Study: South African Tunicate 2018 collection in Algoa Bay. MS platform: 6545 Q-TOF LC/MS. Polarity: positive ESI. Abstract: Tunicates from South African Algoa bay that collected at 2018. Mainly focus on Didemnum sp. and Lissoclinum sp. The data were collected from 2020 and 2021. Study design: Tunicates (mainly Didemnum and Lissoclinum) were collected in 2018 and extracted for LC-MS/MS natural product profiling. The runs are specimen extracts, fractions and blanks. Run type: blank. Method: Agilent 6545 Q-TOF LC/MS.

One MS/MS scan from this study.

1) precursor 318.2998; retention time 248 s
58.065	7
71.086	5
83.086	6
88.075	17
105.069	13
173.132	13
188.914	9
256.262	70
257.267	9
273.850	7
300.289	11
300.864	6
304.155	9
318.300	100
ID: Composition C18H40NO3+; not identified further.
Annotated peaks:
- 58.065 C3H8N+
- 71.086 C5H11+
- 83.086 C6H11+
- 88.075 C4H10NO+
- 256.262 C16H34NO+
- 300.289 C18H38NO2+
- 318.300 C18H40NO3+ precursor
